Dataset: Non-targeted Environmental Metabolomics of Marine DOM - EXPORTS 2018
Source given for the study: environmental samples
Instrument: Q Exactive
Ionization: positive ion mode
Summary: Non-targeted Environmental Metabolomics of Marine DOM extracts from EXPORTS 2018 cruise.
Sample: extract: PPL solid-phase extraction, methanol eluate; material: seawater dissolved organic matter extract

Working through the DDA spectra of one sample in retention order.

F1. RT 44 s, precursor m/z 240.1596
240.159 100 precursor
222.149 3 C13H20NO2+ (H2O lost)
180.138 2 C11H18NO+ (C2H4O2 lost)
222.076 2
216.901 1
180.102 1 C10H14NO2+ (C3H8O lost)
222.112 1
182.118 1 C10H16NO2+ (C3H6O lost)
182.081 1 C9H12NO3+ (C4H10 lost)
223.108 1
234.911 1
204.065 1
166.123 1 C10H16NO+ (C3H6O2 lost)
194.117 1 C11H16NO2+ (C2H6O lost)
194.081 1
208.060 1
84.960 1
166.086 1 C9H12NO2+ (C4H10O lost)
181.146 1
208.096 1
Composition C13H22NO3+; not identified further.
Candidates for C13H21NO3 [M+H]+, with the chance of each: 0.25 isoetharine, CCC(NC(C)C)C(O)c1ccc(O)c(O)c1; 0.75 other

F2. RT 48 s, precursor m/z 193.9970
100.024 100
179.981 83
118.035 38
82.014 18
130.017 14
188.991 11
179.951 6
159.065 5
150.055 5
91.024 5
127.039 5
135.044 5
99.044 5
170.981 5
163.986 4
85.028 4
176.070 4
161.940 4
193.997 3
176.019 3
Unassigned.

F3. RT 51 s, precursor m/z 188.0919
128.071 100 C6H10NO2+ (C2H4O2 lost)
111.044 67 C6H7O2+ (C2H7NO2 lost)
170.081 50 C8H12NO3+ (H2O lost)
84.045 41 C4H6NO+
126.055 37 C6H8NO2+ (C2H6O2 lost)
83.049 28 C5H7O+
188.092 20 precursor
110.060 18 C6H8NO+ (C2H6O3 lost)
85.029 13 C4H5O2+
82.065 11 C5H8N+
152.071 11 C8H10NO2+ (2 H2O lost)
86.060 10 C4H8NO+
98.060 9 C5H8NO+ (C3H6O3 lost)
129.055 5 C6H9O3+ (C2H5NO lost)
100.076 4 C5H10NO+ (C3H4O3 lost)
146.081 4 C6H12NO3+ (C2H2O lost)
142.069 4
114.055 4
142.086 3
124.076 3
Composition C8H14NO4+; not identified further.

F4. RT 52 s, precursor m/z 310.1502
278.124 100 C11H20NO7+ (CH4O lost)
292.139 93 C12H22NO7+ (H2O lost)
130.086 64 C6H12NO2+
116.071 47 C5H10NO2+
146.081 37 C6H12NO3+
260.114 33 C11H18NO6+ (CH6O2 lost)
274.128 26 C12H20NO6+ (2 H2O lost)
111.044 25 C6H7O2+
165.055 25 C9H9O3+
98.060 24 C5H8NO+
87.044 24 C4H7O2+
84.045 21 C4H6NO+
293.113 20
99.044 19 C5H7O2+
266.149 18
292.089 17
85.029 16 C4H5O2+
131.070 15 C6H11O3+
113.060 14 C6H9O2+
97.028 14 C5H5O2+
123.044 13 C7H7O2+
246.096 13
139.039 12 C7H7O3+
95.049 12 C6H7O+
88.076 12 C4H10NO+
129.055 11 C6H9O3+
81.034 10 C5H5O+
182.082 10 C9H12NO3+
83.049 10 C5H7O+
138.055 10 C7H8NO2+
137.060 10 C8H9O2+
125.023 10 C6H5O3+
228.087 9 C10H14NO5+ (C2H10O3 lost)
127.039 9 C6H7O3+
210.075 9
102.055 9 C4H8NO2+
Composition C12H24NO8+; not identified further.

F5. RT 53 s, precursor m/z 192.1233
160.097 100 C7H14NO3+ (CH4O lost)
192.123 33 precursor
98.060 30 C5H8NO+ (C3H10O3 lost)
174.113 19 C8H16NO3+ (H2O lost)
102.055 19 C4H8NO2+ (C4H10O2 lost)
86.060 17 C4H8NO+
142.086 16 C7H12NO2+ (CH6O2 lost)
88.076 14 C4H10NO+
174.149 13
118.086 13 C5H12NO2+ (C3H6O2 lost)
112.076 11 C6H10NO+ (C2H8O3 lost)
100.076 10 C5H10NO+ (C3H8O3 lost)
132.102 7 C6H14NO2+ (C2H4O2 lost)
84.045 7 C4H6NO+
87.044 7 C4H7O2+
84.081 6 C5H10N+
113.060 6 C6H9O2+ (C2H9NO2 lost)
128.071 6 C6H10NO2+ (C2H8O2 lost)
99.044 6 C5H7O2+ (C3H11NO2 lost)
114.091 5 C6H12NO+ (C2H6O3 lost)
83.049 5 C5H7O+
98.097 5 C6H12N+ (C2H6O4 lost)
116.071 4 C5H10NO2+ (C3H8O2 lost)
97.065 4 C6H9O+ (C2H9NO3 lost)
110.060 4
101.084 4
156.138 4
Composition C8H18NO4+; not identified further.

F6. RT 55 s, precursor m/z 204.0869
138.055 100 C7H8NO2+ (CH6O3 lost)
126.055 97 C6H8NO2+ (C2H6O3 lost)
84.045 49 C4H6NO+
144.066 45 C6H10NO3+ (C2H4O2 lost)
98.060 20 C5H8NO+
168.066 19 C8H10NO3+ (2 H2O lost)
204.085 18 precursor
186.077 16 C8H12NO4+ (H2O lost)
162.076 13 C6H12NO4+ (C2H2O lost)
99.044 12 C5H7O2+
186.112 12
96.044 11 C5H6NO+
127.039 9 C6H7O3+ (C2H7NO2 lost)
114.091 8 C6H12NO+ (C2H2O4 lost)
97.029 8 C5H5O2+
128.070 8 C6H10NO2+ (C2H4O3 lost)
114.055 7 C5H8NO2+ (C3H6O3 lost)
104.034 7 C3H6NO3+
85.029 7 C4H5O2+
140.071 6 C7H10NO2+ (CH2O2 + H2O lost)
112.076 6 C6H10NO+ (C2H4O4 lost)
126.091 6 C7H12NO+ (CH2O4 lost)
100.076 6 C5H10NO+
116.071 6 C5H10NO2+ (C3H4O3 lost)
83.049 6 C5H7O+
109.028 5 C6H5O2+ (C2H9NO3 lost)
158.081 5 C7H12NO3+ (CH2O2 lost)
142.086 5 C7H12NO2+ (CH2O3 lost)
132.066 5 C5H10NO3+ (C3H4O2 lost)
88.076 5 C4H10NO+
172.097 5
109.065 5 C7H9O+ (CH5NO4 lost)
86.060 5 C4H8NO+
128.107 5
142.050 4 C6H8NO3+ (C2H6O2 lost)
144.102 4
Composition C8H14NO5+; not identified further. May be an in-source fragment.

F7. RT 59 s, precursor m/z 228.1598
228.160 100 precursor
210.149 19 C12H20NO2+ (H2O lost)
182.117 3 C10H16NO2+ (C2H6O lost)
210.113 3
168.102 3 C9H14NO2+ (C3H8O lost)
96.081 2 C6H10N+
192.138 2 C12H18NO+ (2 H2O lost)
210.075 2
108.081 1 C7H10N+
150.092 1 C9H12NO+ (C3H10O2 lost)
164.107 1 C10H14NO+ (C2H8O2 lost)
110.060 1 C6H8NO+
164.070 1
168.065 1
148.019 1
168.139 1
182.080 1
122.096 1
192.102 1
140.070 1
192.066 1
124.075 1
136.076 1
Composition C12H22NO3+; not identified further.

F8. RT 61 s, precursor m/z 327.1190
327.120 100 precursor
309.109 41 C14H17N2O6+ (H2O lost)
111.044 23 C6H7O2+
253.082 17 C11H13N2O5+ (C3H6O2 lost)
291.098 17 C14H15N2O5+ (2 H2O lost)
281.114 11 C13H17N2O5+ (CH2O2 lost)
263.103 11 C13H15N2O4+ (CH2O2 + H2O lost)
310.095 10
309.147 10
273.087 8 C14H13N2O4+ (3 H2O lost)
265.118 8 C13H17N2O4+ (CH2O3 lost)
292.083 6
207.077 5 C10H11N2O3+
220.097 5 C12H14NO3+
264.085 5
195.077 5 C9H11N2O3+
267.098 4 C12H15N2O5+ (C2H4O2 lost)
245.092 4 C13H13N2O3+ (CH6O4 lost)
247.108 4 C13H15N2O3+ (CH4O4 lost)
235.072 4 C11H11N2O4+ (C3H8O3 lost)
309.070 4
282.099 4
251.026 4
249.088 3
152.071 3 C8H10NO2+
219.114 3 C12H15N2O2+
179.082 3 C9H11N2O2+
248.092 3 C13H14NO4+ (CH5NO3 lost)
237.125 3
246.077 3 C13H12NO4+ (CH7NO3 lost)
110.060 3 C6H8NO+
124.076 3 C7H10NO+
192.102 3 C11H14NO2+
176.071 3 C10H10NO2+
291.133 3
154.050 3 C7H8NO3+
Ion C14H19N2O7+, likely [M+H]+ of C14H18N2O7; structure open.

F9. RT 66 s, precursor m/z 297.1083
297.109 100 precursor
279.098 49 C13H15N2O5+ (H2O lost)
279.134 33
261.123 16
251.103 16 C12H15N2O4+ (CH2O2 lost)
261.087 13 C13H13N2O4+ (2 H2O lost)
233.093 10
235.108 10 C12H15N2O3+ (CH2O3 lost)
280.080 7
122.071 6
207.113 6 C11H15N2O2+ (C2H2O4 lost)
225.136 6
190.086 6 C11H12NO2+
193.097 5 C10H13N2O2+
251.140 5
253.117 4
262.070 4 C13H12NO5+ (H2O + NH3 lost)
234.076 4 C12H12NO4+ (CH5NO2 lost)
252.087 4 C12H14NO5+ (CH3NO lost)
223.108 4 C11H15N2O3+ (C2H2O3 lost)
189.102 4 C11H13N2O+
231.113 4
233.128 4
280.122 3
205.098 3 C11H13N2O2+ (C2H4O4 lost)
98.060 3 C5H8NO+
208.096 3 C11H14NO3+ (C2H3NO3 lost)
218.082 3 C12H12NO3+ (CH5NO3 lost)
237.087 3 C11H13N2O4+ (C2H4O2 lost)
124.076 3 C7H10NO+
235.145 3
236.091 3 C12H14NO4+ (CH3NO2 lost)
179.082 3 C9H11N2O2+
192.065 3 C10H10NO3+
162.091 3 C10H12NO+
279.063 3
Composition C13H17N2O6+; not identified further.

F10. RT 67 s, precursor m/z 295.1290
295.130 100 precursor
277.119 18 C14H17N2O4+ (H2O lost)
277.082 12
249.124 5 C13H17N2O3+ (CH2O2 lost)
233.128 4 C13H17N2O2+ (CH2O3 lost)
249.088 3
231.114 3 C13H15N2O2+ (CH2O2 + H2O lost)
259.109 3 C14H15N2O3+ (2 H2O lost)
251.103 3 C12H15N2O4+ (C2H4O lost)
233.093 3 C12H13N2O3+ (C2H6O2 lost)
259.071 3
251.139 3 C13H19N2O3+ (CO2 lost)
205.098 2 C11H13N2O2+ (C3H6O3 lost)
278.105 2
235.107 2
277.155 2
102.091 2 C5H12NO+
232.096 2 C13H14NO3+ (CH5NO2 lost)
207.077 2 C10H11N2O3+ (C4H8O2 lost)
146.081 1 C6H12NO3+
126.055 1 C6H8NO2+
221.092 1 C11H13N2O3+ (C3H6O2 lost)
231.077 1 C12H11N2O3+ (C2H8O2 lost)
138.055 1 C7H8NO2+
250.109 1
234.075 1 C12H12NO4+ (C2H7NO lost)
234.113 1 C13H16NO3+ (CH3NO2 lost)
215.118 1 C13H15N2O+ (CH4O4 lost)
190.086 1 C11H12NO2+
188.107 1 C12H14NO+
260.091 1 C14H14NO4+ (H2O + NH3 lost)
206.081 1 C11H12NO3+ (C3H7NO2 lost)
110.060 1 C6H8NO+
217.098 1 C12H13N2O2+ (C2H6O3 lost)
140.070 1 C7H10NO2+
136.076 1 C8H10NO+
Composition C14H19N2O5+; not identified further.

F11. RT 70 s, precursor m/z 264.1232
264.124 100 precursor
144.066 7 C6H10NO3+
246.112 4 C14H16NO3+ (H2O lost)
218.117 3 C13H16NO2+ (CH2O2 lost)
111.044 2 C6H7O2+
246.075 2
232.118 2
104.071 2 C4H10NO2+
218.081 2 C12H12NO3+ (C2H6O lost)
220.134 1 C13H18NO2+ (CO2 lost)
247.109 1
236.091 1 C12H14NO4+ (C2H4 lost)
128.071 1 C6H10NO2+
134.081 1 C5H12NO3+
83.049 1 C5H7O+
202.122 1 C13H16NO+ (CH2O3 lost)
200.107 1 C13H14NO+ (CH2O2 + H2O lost)
204.102 1 C12H14NO2+ (C2H4O2 lost)
190.087 1 C11H12NO2+ (C3H6O2 lost)
126.055 1 C6H8NO2+
190.071 1
246.151 1
228.102 1 C14H14NO2+ (2 H2O lost)
178.087 1 C10H12NO2+ (C4H6O2 lost)
174.092 1 C11H12NO+ (C3H6O3 lost)
219.113 1
110.060 1 C6H8NO+
129.054 1 C6H9O3+
214.108 1 C10H16NO4+ (C4H2 lost)
160.112 1 C11H14N+
174.128 1 C12H16N+ (C2H2O4 lost)
172.112 1 C12H14N+ (C2H4O4 lost)
162.091 1 C10H12NO+
176.107 1 C11H14NO+ (C3H4O3 lost)
152.071 1 C8H10NO2+
128.107 1 C7H14NO+
Composition C14H18NO4+; not identified further.

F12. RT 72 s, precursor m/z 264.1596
264.159 100 precursor
144.066 8 C6H10NO3+
246.112 5
218.117 2 C13H16NO2+ (C2H6O lost)
218.081 2
111.044 2 C6H7O2+
246.075 1
202.122 1 C13H16NO+ (C2H6O2 lost)
204.102 1 C12H14NO2+ (C3H8O lost)
232.118 1
246.150 1
220.131 1
104.071 1 C4H10NO2+
247.109 1
190.071 1
126.055 1 C6H8NO2+
83.049 1 C5H7O+
200.107 1 C13H14NO+ (C2H8O2 lost)
128.071 1 C6H10NO2+
178.086 1 C10H12NO2+ (C5H10O lost)
129.054 1 C6H9O3+
236.092 1
228.103 1
134.081 1 C5H12NO3+
110.060 1 C6H8NO+
214.108 1
190.086 1 C11H12NO2+ (C4H10O lost)
85.029 1 C4H5O2+
160.112 1 C11H14N+
155.034 1
128.107 1 C7H14NO+
176.071 1 C10H10NO2+ (C5H12O lost)
95.049 1 C6H7O+
229.070 1
219.114 1
134.096 1 C9H12N+
Composition C15H22NO3+; not identified further.

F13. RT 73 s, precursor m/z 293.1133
293.114 100 precursor
249.124 30 C13H17N2O3+ (CO2 lost)
275.103 13 C14H15N2O4+ (H2O lost)
231.113 12 C13H15N2O2+ (CH2O3 lost)
275.139 5
247.108 3 C13H15N2O3+ (CH2O2 lost)
215.082 3 C12H11N2O2+ (C2H6O3 lost)
247.145 3
203.118 2 C12H15N2O+ (C2H2O4 lost)
257.092 2 C14H13N2O3+ (2 H2O lost)
275.067 2
233.093 2 C12H13N2O3+ (C2H4O2 lost)
204.102 2 C12H14NO2+ (C2H3NO3 lost)
276.089 2
220.097 1 C12H14NO3+ (C2H3NO2 lost)
248.129 1
265.119 1 C13H17N2O4+ (CO lost)
230.081 1
249.163 1
251.973 1
207.983 1
258.075 1
191.081 1
189.102 1
95.049 1
232.097 1
83.049 1
99.044 1
247.071 1
109.065 1
162.091 1
231.076 1
205.097 1
176.107 1
174.091 1
Composition C14H17N2O5+; not identified further.

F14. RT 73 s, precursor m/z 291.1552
193.097 100 C10H13N2O2+ (C2H10O4 lost)
179.082 78 C9H11N2O2+
169.097 78 C8H13N2O2+
249.145 41 C10H21N2O5+ (C2H2O lost)
211.108 38 C10H15N2O3+ (C2H8O3 lost)
137.071 29 C7H9N2O+
181.097 22 C9H13N2O2+
88.076 13 C4H10NO+
151.087 10 C8H11N2O+
273.051 7
273.119 7
273.087 7
231.133 5
140.071 5 C7H10NO2+
247.107 4
110.060 4 C6H8NO+
246.114 4
245.092 4
274.108 4
247.145 4
204.105 4
213.123 3
170.081 3
274.144 3
Ion C12H23N2O6+, likely [M+H]+ of C12H22N2O6; structure open.

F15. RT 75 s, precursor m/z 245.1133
203.103 100 C8H15N2O4+ (C2H2O lost)
185.092 30 C8H13N2O3+ (C2H4O2 lost)
228.179 11
88.076 10 C4H10NO+
186.076 10 C8H12NO4+ (C2H5NO lost)
114.091 8 C6H12NO+
99.044 8 C5H7O2+
140.071 7 C7H10NO2+
136.039 7 C7H6NO2+
115.095 6
144.066 5 C6H10NO3+
227.102 5 C10H15N2O4+ (H2O lost)
153.066 4
131.118 4
168.065 4
245.111 3 precursor
132.121 3
Composition C10H17N2O5+; not identified further.

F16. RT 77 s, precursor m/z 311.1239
311.124 100 precursor
293.113 40 C14H17N2O5+ (H2O lost)
275.103 16 C14H15N2O4+ (2 H2O lost)
265.118 7 C13H17N2O4+ (CH2O2 lost)
247.109 6
294.095 5
293.077 4
248.092 4 C13H14NO4+ (CH5NO2 lost)
293.149 3
276.087 3 C14H14NO5+ (H2O + NH3 lost)
249.123 3 C13H17N2O3+ (CH2O3 lost)
251.104 3
257.093 3 C14H13N2O3+ (3 H2O lost)
267.134 2 C13H19N2O4+ (CO2 lost)
204.102 2 C12H14NO2+
110.060 2 C6H8NO+
124.076 2 C7H10NO+
206.081 2 C11H12NO3+
231.113 2 C13H15N2O2+ (CH4O4 lost)
207.077 2 C10H11N2O3+
266.103 2 C13H16NO5+ (CH3NO lost)
250.107 2 C13H16NO4+ (CH3NO2 lost)
265.082 2 C12H13N2O5+ (C2H6O lost)
203.118 2 C12H15N2O+
152.071 2 C8H10NO2+
222.113 2 C12H16NO3+ (C2H3NO3 lost)
221.129 2
178.086 2
219.113 1
221.092 1
275.138 1
229.098 1
179.082 1
220.097 1
140.071 1
232.097 1
Ion C14H19N2O6+, likely [M+H]+ of C14H18N2O6; structure open.

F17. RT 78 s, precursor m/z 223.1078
223.108 100 precursor
205.097 21 C11H13N2O2+ (H2O lost)
205.062 16
177.102 8 C10H13N2O+ (CH2O2 lost)
179.081 8 C9H11N2O2+ (C2H4O lost)
206.081 4 C11H12NO3+ (NH3 lost)
163.086 3 C9H11N2O+ (C2H4O2 lost)
187.051 3
161.071 3 C9H9N2O+ (C2H6O2 lost)
161.108 3 C10H13N2+ (CH2O3 lost)
178.086 2 C10H12NO2+ (CH3NO lost)
205.133 2
179.117 2
151.087 2 C8H11N2O+ (C3H4O2 lost)
187.087 2 C11H11N2O+ (2 H2O lost)
195.076 1 C9H11N2O3+ (C2H4 lost)
164.070 1 C9H10NO2+ (C2H5NO lost)
195.112 1 C10H15N2O2+ (CO lost)
177.066 1 C9H9N2O2+ (C2H6O lost)
140.070 1 C7H10NO2+ (C4H5NO lost)
205.006 1
136.075 1 C8H10NO+ (C3H5NO2 lost)
181.097 1 C9H13N2O2+ (C2H2O lost)
162.091 1 C10H12NO+ (CH3NO2 lost)
137.071 1 C7H9N2O+ (C4H6O2 lost)
122.060 1 C7H8NO+
150.091 1 C9H12NO+ (C2H3NO2 lost)
141.055 1
178.050 1
133.075 1
135.091 1
91.054 1
134.096 1
195.040 1
149.071 1
163.050 1
Composition C11H15N2O3+; not identified further.

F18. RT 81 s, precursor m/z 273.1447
231.134 100 C10H19N2O4+ (C2H2O lost)
88.076 91 C4H10NO+
214.107 40 C10H16NO4+ (C2H5NO lost)
213.123 24 C10H17N2O3+ (C2H4O2 lost)
110.060 12 C6H8NO+
255.148 12
182.081 11 C9H12NO3+ (C3H9NO2 lost)
140.070 8 C7H10NO2+
186.112 7 C9H16NO3+ (C3H5NO2 lost)
142.087 7 C7H12NO2+
232.118 5 C10H18NO5+ (C2H3N lost)
256.081 5
95.049 4 C6H7O+
228.087 4
130.086 4
109.065 4
238.071 4
256.120 4
181.098 3
210.076 3
200.092 3
111.044 3
124.076 3
121.065 3
152.071 3
167.070 3
136.075 3
227.140 3
Composition C12H21N2O5+; not identified further.
